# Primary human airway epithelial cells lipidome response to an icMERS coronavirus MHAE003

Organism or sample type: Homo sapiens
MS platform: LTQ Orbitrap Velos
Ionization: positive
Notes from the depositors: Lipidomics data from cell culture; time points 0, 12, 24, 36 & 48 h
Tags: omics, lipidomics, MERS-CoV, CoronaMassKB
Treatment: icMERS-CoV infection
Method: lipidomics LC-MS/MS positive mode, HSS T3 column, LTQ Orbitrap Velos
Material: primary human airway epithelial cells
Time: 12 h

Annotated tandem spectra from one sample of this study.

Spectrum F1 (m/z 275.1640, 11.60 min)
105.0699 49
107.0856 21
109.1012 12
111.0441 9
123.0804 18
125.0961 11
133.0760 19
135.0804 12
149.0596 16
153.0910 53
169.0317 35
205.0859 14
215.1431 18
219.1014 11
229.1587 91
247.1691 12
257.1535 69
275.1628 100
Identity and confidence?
Composition C17H23O3+; not identified further.
Fragment ions: m/z 275.1628 C17H23O3+ precursor; m/z 257.1535 C17H21O2+ (H2O lost); m/z 247.1691 C16H23O2+ (CO lost); m/z 229.1587 C16H21O+ (CH2O2 lost); m/z 219.1014 C13H15O3+ (C4H8 lost); m/z 215.1431 C15H19O+ (C2H4O2 lost); m/z 205.0859 C12H13O3+ (C5H10 lost); m/z 153.0910 C9H13O2+; m/z 149.0596 C9H9O2+; m/z 135.0804 C9H11O+; m/z 125.0961 C8H13O+; m/z 123.0804 C8H11O+; m/z 111.0441 C6H7O2+; m/z 109.1012 C8H13+; m/z 107.0856 C8H11+; m/z 105.0699 C8H9+

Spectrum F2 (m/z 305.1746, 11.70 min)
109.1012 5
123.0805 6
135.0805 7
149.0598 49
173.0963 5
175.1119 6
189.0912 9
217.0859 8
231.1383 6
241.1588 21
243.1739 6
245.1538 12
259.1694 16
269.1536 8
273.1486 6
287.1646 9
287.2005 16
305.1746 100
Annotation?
Composition C18H25O4+; not identified further.
Fragment ions: m/z 305.1746 C18H25O4+ precursor; m/z 287.1646 C18H23O3+ (H2O lost); m/z 273.1486 C17H21O3+ (CH4O lost); m/z 269.1536 C18H21O2+ (2 H2O lost); m/z 259.1694 C17H23O2+ (CH2O2 lost); m/z 245.1538 C16H21O2+ (C2H4O2 lost); m/z 243.1739 C17H23O+ (CH2O3 lost); m/z 241.1588 C17H21O+ (CH2O2 + H2O lost); m/z 231.1383 C15H19O2+ (C3H6O2 lost); m/z 217.0859 C13H13O3+ (C5H12O lost); m/z 189.0912 C12H13O2+; m/z 175.1119 C12H15O+; m/z 173.0963 C12H13O+; m/z 149.0598 C9H9O2+; m/z 135.0805 C9H11O+; m/z 123.0805 C8H11O+; m/z 109.1012 C8H13+

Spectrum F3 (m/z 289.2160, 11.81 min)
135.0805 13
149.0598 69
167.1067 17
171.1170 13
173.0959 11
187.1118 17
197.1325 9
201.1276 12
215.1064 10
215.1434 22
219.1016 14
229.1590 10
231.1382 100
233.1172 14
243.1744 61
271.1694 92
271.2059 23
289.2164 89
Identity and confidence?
Composition C19H29O2+; not identified further.
Fragment ions: m/z 289.2164 C19H29O2+ precursor; m/z 271.2059 C19H27O+ (H2O lost); m/z 243.1744 C17H23O+ (C2H6O lost); m/z 231.1382 C15H19O2+ (C4H10 lost); m/z 229.1590 C16H21O+ (C3H8O lost); m/z 215.1434 C15H19O+ (C4H10O lost); m/z 201.1276 C14H17O+ (C5H12O lost); m/z 187.1118 C13H15O+; m/z 173.0959 C12H13O+; m/z 171.1170 C13H15+; m/z 167.1067 C10H15O2+; m/z 149.0598 C9H9O2+; m/z 135.0805 C9H11O+

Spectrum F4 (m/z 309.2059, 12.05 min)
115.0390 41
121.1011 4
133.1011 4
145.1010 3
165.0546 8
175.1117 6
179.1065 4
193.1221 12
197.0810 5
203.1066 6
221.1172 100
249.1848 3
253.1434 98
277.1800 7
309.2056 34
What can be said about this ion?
Composition C18H29O4+; not identified further.
Fragment ions: m/z 309.2056 C18H29O4+ precursor; m/z 277.1800 C17H25O3+ (CH4O lost); m/z 253.1434 C14H21O4+ (C4H8 lost); m/z 221.1172 C13H17O3+ (C5H12O lost); m/z 197.0810 C10H13O4+; m/z 193.1221 C12H17O2+; m/z 175.1117 C12H15O+; m/z 165.0546 C9H9O3+; m/z 133.1011 C10H13+; m/z 115.0390 C5H7O3+

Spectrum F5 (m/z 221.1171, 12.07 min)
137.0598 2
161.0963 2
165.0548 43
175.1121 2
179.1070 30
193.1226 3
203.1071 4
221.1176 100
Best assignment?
Composition C13H17O3+; not identified further.
Fragment ions: m/z 221.1176 C13H17O3+ precursor; m/z 203.1071 C13H15O2+ (H2O lost); m/z 193.1226 C12H17O2+ (CO lost); m/z 179.1070 C11H15O2+ (C2H2O lost); m/z 175.1121 C12H15O+ (CH2O2 lost); m/z 165.0548 C9H9O3+ (C4H8 lost); m/z 137.0598 C8H9O2+ (C5H8O lost)

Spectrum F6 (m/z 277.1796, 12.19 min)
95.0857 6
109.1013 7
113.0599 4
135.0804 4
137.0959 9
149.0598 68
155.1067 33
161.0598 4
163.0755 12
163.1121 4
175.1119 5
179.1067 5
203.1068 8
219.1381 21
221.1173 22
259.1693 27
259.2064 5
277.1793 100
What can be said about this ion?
Composition C17H25O3+; not identified further.
Fragment ions: m/z 277.1793 C17H25O3+ precursor; m/z 259.1693 C17H23O2+ (H2O lost); m/z 221.1173 C13H17O3+ (C4H8 lost); m/z 219.1381 C14H19O2+ (C3H6O lost); m/z 203.1068 C13H15O2+ (C4H10O lost); m/z 179.1067 C11H15O2+ (C6H10O lost); m/z 175.1119 C12H15O+; m/z 163.1121 C11H15O+; m/z 163.0755 C10H11O2+; m/z 161.0598 C10H9O2+; m/z 155.1067 C9H15O2+; m/z 149.0598 C9H9O2+; m/z 137.0959 C9H13O+; m/z 135.0804 C9H11O+; m/z 113.0599 C6H9O2+; m/z 109.1013 C8H13+; m/z 95.0857 C7H11+

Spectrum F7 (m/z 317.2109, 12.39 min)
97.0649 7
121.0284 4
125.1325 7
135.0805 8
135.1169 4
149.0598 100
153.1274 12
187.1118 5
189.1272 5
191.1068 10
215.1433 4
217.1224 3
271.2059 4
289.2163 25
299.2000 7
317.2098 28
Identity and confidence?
Composition C20H29O3+; not identified further.
Fragment ions: m/z 317.2098 C20H29O3+ precursor; m/z 299.2000 C20H27O2+ (H2O lost); m/z 289.2163 C19H29O2+ (CO lost); m/z 271.2059 C19H27O+ (CH2O2 lost); m/z 191.1068 C12H15O2+; m/z 189.1272 C13H17O+; m/z 187.1118 C13H15O+; m/z 153.1274 C10H17O+; m/z 149.0598 C9H9O2+; m/z 135.1169 C10H15+; m/z 135.0805 C9H11O+; m/z 125.1325 C9H17+; m/z 121.0284 C7H5O2+; m/z 97.0649 C6H9O+

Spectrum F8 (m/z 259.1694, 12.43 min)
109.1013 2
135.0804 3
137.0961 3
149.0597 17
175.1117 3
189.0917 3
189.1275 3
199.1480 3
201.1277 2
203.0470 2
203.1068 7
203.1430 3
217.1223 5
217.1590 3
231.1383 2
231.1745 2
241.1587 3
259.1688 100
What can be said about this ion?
Best ion formula, uncertain: C17H23O2+. Another ion of the same compound would help confirm this.
Fragment ions: m/z 259.1688 C17H23O2+ precursor; m/z 241.1587 C17H21O+ (H2O lost); m/z 231.1745 C16H23O+ (CO lost); m/z 231.1383 C15H19O2+ (C2H4 lost); m/z 217.1590 C15H21O+ (C2H2O lost); m/z 217.1223 C14H17O2+ (C3H6 lost); m/z 203.1430 C14H19O+ (C3H4O lost); m/z 203.1068 C13H15O2+ (C4H8 lost); m/z 201.1277 C14H17O+ (C3H6O lost); m/z 199.1480 C15H19+ (C2H4O2 lost); m/z 189.1275 C13H17O+ (C4H6O lost); m/z 189.0917 C12H13O2+ (C5H10 lost); m/z 175.1117 C12H15O+ (C5H8O lost); m/z 149.0597 C9H9O2+; m/z 137.0961 C9H13O+; m/z 135.0804 C9H11O+; m/z 109.1013 C8H13+

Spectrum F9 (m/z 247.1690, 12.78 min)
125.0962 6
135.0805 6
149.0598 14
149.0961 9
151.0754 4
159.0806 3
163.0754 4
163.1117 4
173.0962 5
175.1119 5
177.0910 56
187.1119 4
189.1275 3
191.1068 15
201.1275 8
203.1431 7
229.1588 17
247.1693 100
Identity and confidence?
Composition C16H23O2+; not identified further.
Fragment ions: m/z 247.1693 C16H23O2+ precursor; m/z 229.1588 C16H21O+ (H2O lost); m/z 203.1431 C14H19O+ (C2H4O lost); m/z 201.1275 C14H17O+ (C2H6O lost); m/z 191.1068 C12H15O2+ (C4H8 lost); m/z 189.1275 C13H17O+ (C3H6O lost); m/z 187.1119 C13H15O+ (C3H8O lost); m/z 177.0910 C11H13O2+ (C5H10 lost); m/z 175.1119 C12H15O+ (C4H8O lost); m/z 173.0962 C12H13O+ (C4H10O lost); m/z 163.1117 C11H15O+ (C5H8O lost); m/z 163.0754 C10H11O2+ (C6H12 lost); m/z 159.0806 C11H11O+ (C5H12O lost); m/z 151.0754 C9H11O2+ (C7H12 lost); m/z 149.0961 C10H13O+ (C6H10O lost); m/z 149.0598 C9H9O2+ (C7H14 lost); m/z 135.0805 C9H11O+; m/z 125.0962 C8H13O+

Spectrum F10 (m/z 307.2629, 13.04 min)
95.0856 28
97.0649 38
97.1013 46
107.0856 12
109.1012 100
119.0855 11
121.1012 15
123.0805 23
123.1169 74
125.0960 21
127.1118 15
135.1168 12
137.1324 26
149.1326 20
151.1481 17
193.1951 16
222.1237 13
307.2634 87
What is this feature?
Ion C20H35O2+, likely [M+H]+ of C20H34O2; structure open.
Fragment ions: m/z 307.2634 C20H35O2+ precursor; m/z 193.1951 C14H25+; m/z 151.1481 C11H19+; m/z 149.1326 C11H17+; m/z 137.1324 C10H17+; m/z 135.1168 C10H15+; m/z 127.1118 C8H15O+; m/z 125.0960 C8H13O+; m/z 123.1169 C9H15+; m/z 123.0805 C8H11O+; m/z 121.1012 C9H13+; m/z 119.0855 C9H11+; m/z 109.1012 C8H13+; m/z 107.0856 C8H11+; m/z 97.1013 C7H13+; m/z 97.0649 C6H9O+; m/z 95.0856 C7H11+

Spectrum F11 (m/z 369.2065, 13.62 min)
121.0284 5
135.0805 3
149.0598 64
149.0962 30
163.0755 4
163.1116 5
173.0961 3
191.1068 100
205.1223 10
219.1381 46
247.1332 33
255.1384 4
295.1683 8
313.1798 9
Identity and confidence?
Ion C23H29O4+, likely [M+H]+ of C23H28O4; structure open. Likely class: Organooxygen compounds.
Fragment ions: m/z 313.1798 C20H25O3+ (C3H4O lost); m/z 295.1683 C20H23O2+ (C3H6O2 lost); m/z 247.1332 C15H19O3+; m/z 219.1381 C14H19O2+; m/z 205.1223 C13H17O2+; m/z 191.1068 C12H15O2+; m/z 163.1116 C11H15O+; m/z 163.0755 C10H11O2+; m/z 149.0962 C10H13O+; m/z 149.0598 C9H9O2+; m/z 121.0284 C7H5O2+

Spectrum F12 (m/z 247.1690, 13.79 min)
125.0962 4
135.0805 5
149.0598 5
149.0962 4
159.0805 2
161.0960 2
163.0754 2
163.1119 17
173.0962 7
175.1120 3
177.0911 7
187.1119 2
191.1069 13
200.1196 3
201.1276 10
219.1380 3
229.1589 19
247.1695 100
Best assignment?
Ion C16H23O2+, likely [M+H]+ of C16H22O2; structure open.
Fragment ions: m/z 247.1695 C16H23O2+ precursor; m/z 229.1589 C16H21O+ (H2O lost); m/z 219.1380 C14H19O2+ (C2H4 lost); m/z 201.1276 C14H17O+ (C2H6O lost); m/z 200.1196 C14H16O+•; m/z 191.1069 C12H15O2+ (C4H8 lost); m/z 187.1119 C13H15O+ (C3H8O lost); m/z 177.0911 C11H13O2+ (C5H10 lost); m/z 175.1120 C12H15O+ (C4H8O lost); m/z 173.0962 C12H13O+ (C4H10O lost); m/z 163.1119 C11H15O+ (C5H8O lost); m/z 163.0754 C10H11O2+ (C6H12 lost); m/z 161.0960 C11H13O+ (C5H10O lost); m/z 159.0805 C11H11O+ (C5H12O lost); m/z 149.0962 C10H13O+ (C6H10O lost); m/z 149.0598 C9H9O2+ (C7H14 lost); m/z 135.0805 C9H11O+; m/z 125.0962 C8H13O+
